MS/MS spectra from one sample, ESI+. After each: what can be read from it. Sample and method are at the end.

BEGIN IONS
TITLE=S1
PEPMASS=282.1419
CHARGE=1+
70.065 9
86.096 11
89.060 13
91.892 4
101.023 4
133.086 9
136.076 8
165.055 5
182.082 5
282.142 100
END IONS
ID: C11H21N3NaO4+; most likely C11H21N3O4 as [M+Na]+. No structure assigned. Class: Carboxylic acids and derivatives. This ion alone may not settle the call. Estimated probability 0.92. RT = 1.8 min.
Peak assignments: 282.142: C11H21N3NaO4+ precursor | 182.082: C9H12NO3+ | 165.055: C9H9O3+ | 136.076: C8H10NO+ | 133.086: C6H13O3+ | 101.023: C4H5O3+ | 89.060: C4H9O2+ | 86.096: C5H12N+ | 70.065: C4H8N+

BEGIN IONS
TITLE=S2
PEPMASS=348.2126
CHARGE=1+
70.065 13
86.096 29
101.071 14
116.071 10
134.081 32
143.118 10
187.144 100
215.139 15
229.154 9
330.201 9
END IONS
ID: C15H30N3O6+; most likely C15H29N3O6 as [M+H]+. No structure assigned. Estimated probability 1.00. RT = 1.8 min.
Peak assignments: 330.201: C15H28N3O5+ loss of H2O | 229.154: C11H21N2O3+ | 215.139: C10H19N2O3+ | 187.144: C9H19N2O2+ | 143.118: C7H15N2O+ | 134.081: C5H12NO3+ | 116.071: C5H10NO2+ | 101.071: C4H9N2O+ | 86.096: C5H12N+ | 70.065: C4H8N+

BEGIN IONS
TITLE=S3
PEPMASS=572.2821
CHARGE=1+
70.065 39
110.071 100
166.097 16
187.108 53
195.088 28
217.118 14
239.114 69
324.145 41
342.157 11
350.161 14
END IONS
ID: C27H38N7O7+; most likely C27H37N7O7 as [M+H]+. No structure assigned. Class: Polypeptides. Estimated probability 0.97. RT = 1.8 min.
Peak assignments: 350.161: C19H20N5O2+ | 342.157: C17H20N5O3+ | 217.118: C9H17N2O4+ | 195.088: C8H11N4O2+ | 187.108: C8H15N2O3+ | 166.097: C8H12N3O+ | 110.071: C5H8N3+ | 70.065: C4H8N+
Ranked candidates for C27H37N7O7 [M+H]+: CC(NC(=O)C1CCCN1C(=O)C(Cc1ccccc1)NC(=O)C(NC(=O)C(N)Cc1cnc[nH]1)C(C)O)C(=O)O (in silico): 21% | not listed: 79%

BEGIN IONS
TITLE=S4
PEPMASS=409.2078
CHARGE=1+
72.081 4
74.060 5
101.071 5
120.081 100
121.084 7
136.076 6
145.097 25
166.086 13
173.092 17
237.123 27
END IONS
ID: C19H29N4O6+; most likely C19H28N4O6 as [M+H]+. No structure assigned. Class: Polypeptides. Estimated probability 0.99. RT = 1.9 min.
Peak assignments: 237.123: C12H17N2O3+ | 173.092: C7H13N2O3+ | 166.086: C9H12NO2+ | 145.097: C6H13N2O2+ | 136.076: C8H10NO+ | 120.081: C8H10N+ | 101.071: C4H9N2O+ | 74.060: C3H8NO+ | 72.081: C4H10N+

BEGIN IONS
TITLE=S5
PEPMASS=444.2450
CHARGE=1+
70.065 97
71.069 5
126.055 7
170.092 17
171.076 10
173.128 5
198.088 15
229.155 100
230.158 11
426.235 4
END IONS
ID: C19H34N5O7+; most likely C19H33N5O7 as [M+H]+. No structure assigned. Class: Polypeptides. Estimated probability 0.97. RT = 1.9 min.
Peak assignments: 426.235: C19H32N5O6+ loss of H2O | 229.155: C11H21N2O3+ | 198.088: C8H12N3O3+ | 173.128: C8H17N2O2+ | 171.076: C7H11N2O3+ | 170.092: C7H12N3O2+ | 126.055: C6H8NO2+ | 70.065: C4H8N+

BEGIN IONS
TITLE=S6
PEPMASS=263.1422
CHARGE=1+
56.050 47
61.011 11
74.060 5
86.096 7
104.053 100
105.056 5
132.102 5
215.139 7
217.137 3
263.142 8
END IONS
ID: C11H23N2O3S+; most likely C11H22N2O3S as [M+H]+. No structure assigned. Class: Carboxylic acids and derivatives. Estimated probability 1.00. RT = 1.9 min.
Peak assignments: 263.142: C11H23N2O3S+ precursor | 215.139: C10H19N2O3+ loss of CH4S | 132.102: C6H14NO2+ | 104.053: C4H10NS+ | 86.096: C5H12N+ | 74.060: C3H8NO+ | 61.011: C2H5S+ | 56.050: C3H6N+
Ranked candidates for C11H22N2O3S [M+H]+: methionylisoleucine, CCC(C)C(NC(=O)C(N)CCSC)C(=O)O: 42% | Met-Leu, CSCCC(N)C(=O)NC(CC(C)C)C(=O)O: 17% | not listed: 41%

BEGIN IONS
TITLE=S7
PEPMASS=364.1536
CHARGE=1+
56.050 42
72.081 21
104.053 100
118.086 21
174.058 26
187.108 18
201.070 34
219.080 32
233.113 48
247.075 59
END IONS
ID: C14H26N3O6S+; most likely C14H25N3O6S as [M+H]+. No structure assigned. Estimated probability 0.99. RT = 1.9 min.
Peak assignments: 247.075: C9H15N2O4S+ | 233.113: C9H17N2O5+ | 219.080: C8H15N2O3S+ | 201.070: C8H13N2O2S+ | 187.108: C8H15N2O3+ | 174.058: C7H12NO2S+ | 118.086: C5H12NO2+ | 104.053: C4H10NS+ | 72.081: C4H10N+ | 56.050: C3H6N+
Ranked candidates for C14H25N3O6S [M+H]+: Met-Asp-Val, CSCCC(N)C(=O)NC(CC(=O)O)C(=O)NC(C(=O)O)C(C)C: 49% | not listed: 51%

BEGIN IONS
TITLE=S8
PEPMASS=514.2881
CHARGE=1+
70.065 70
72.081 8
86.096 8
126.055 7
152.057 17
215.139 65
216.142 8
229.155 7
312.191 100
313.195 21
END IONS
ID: C23H40N5O8+; most likely C23H39N5O8 as [M+H]+. No structure assigned. Class: Polypeptides. Estimated probability 0.95. RT = 2.0 min.
Peak assignments: 312.191: C15H26N3O4+ | 229.155: C11H21N2O3+ | 215.139: C10H19N2O3+ | 152.057: C5H6N5O+ | 126.055: C6H8NO2+ | 86.096: C5H12N+ | 72.081: C4H10N+ | 70.065: C4H8N+
Ranked candidates for C23H39N5O8 [M+H]+: CC(C)C(NC(=O)C1CCCN1C(=O)C1CCCN1C(=O)C(NC(=O)C(N)C(C)O)C(C)O)C(=O)O (in silico): 22% | not listed: 78%

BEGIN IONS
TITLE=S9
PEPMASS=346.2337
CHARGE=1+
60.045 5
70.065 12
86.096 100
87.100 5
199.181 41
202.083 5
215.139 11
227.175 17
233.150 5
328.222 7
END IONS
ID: C16H32N3O5+; most likely C16H31N3O5 as [M+H]+. No structure assigned. Class: Polypeptides. Estimated probability 0.96. RT = 2.0 min.
Peak assignments: 328.222: C16H30N3O4+ loss of H2O | 233.150: C10H21N2O4+ | 227.175: C12H23N2O2+ | 215.139: C10H19N2O3+ | 202.083: C7H12N3O4+ | 199.181: C11H23N2O+ | 86.096: C5H12N+ | 70.065: C4H8N+ | 60.045: C2H6NO+

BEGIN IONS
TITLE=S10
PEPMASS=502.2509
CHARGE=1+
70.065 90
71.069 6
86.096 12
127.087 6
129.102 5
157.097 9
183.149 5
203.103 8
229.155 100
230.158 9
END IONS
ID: C21H36N5O9+; most likely C21H35N5O9 as [M+H]+. No structure assigned. Estimated probability 0.93. RT = 2.0 min.
Peak assignments: 229.155: C11H21N2O3+ | 203.103: C8H15N2O4+ | 183.149: C10H19N2O+ | 157.097: C7H13N2O2+ | 129.102: C6H13N2O+ | 127.087: C6H11N2O+ | 86.096: C5H12N+ | 70.065: C4H8N+

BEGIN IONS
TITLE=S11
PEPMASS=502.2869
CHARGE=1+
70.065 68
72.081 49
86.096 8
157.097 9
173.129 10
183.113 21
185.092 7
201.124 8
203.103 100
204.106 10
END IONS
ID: C22H40N5O8+; most likely C22H39N5O8 as [M+H]+. No structure assigned. Class: Polypeptides. Estimated probability 0.98. RT = 2.1 min.
Peak assignments: 203.103: C8H15N2O4+ | 201.124: C9H17N2O3+ | 185.092: C8H13N2O3+ | 183.113: C9H15N2O2+ | 173.129: C8H17N2O2+ | 157.097: C7H13N2O2+ | 86.096: C5H12N+ | 72.081: C4H10N+ | 70.065: C4H8N+

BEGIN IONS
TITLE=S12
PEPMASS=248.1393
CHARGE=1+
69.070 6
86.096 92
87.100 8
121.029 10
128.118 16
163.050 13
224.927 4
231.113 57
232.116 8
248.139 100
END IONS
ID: C13H18N3O2+; most likely C13H17N3O2 as [M+H]+. No structure assigned. Estimated probability 0.99. RT = 2.1 min.
Peak assignments: 248.139: C13H18N3O2+ precursor | 231.113: C13H15N2O2+ loss of NH3 | 163.050: C8H7N2O2+ loss of C5H11N | 128.118: C6H14N3+ | 121.029: C7H5O2+ | 86.096: C5H12N+ | 69.070: C5H9+

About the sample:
Organism: Homo sapiens
Instrument: Q Exactive
Preparation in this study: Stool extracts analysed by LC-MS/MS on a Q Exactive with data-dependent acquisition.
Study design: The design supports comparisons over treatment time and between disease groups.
Material: feces
Time: week 0
Clinical group: Crohn's disease
Dataset: Untargeted Metabolomics Samples UCSD
Keywords: untargeted metabolomics, LCMS
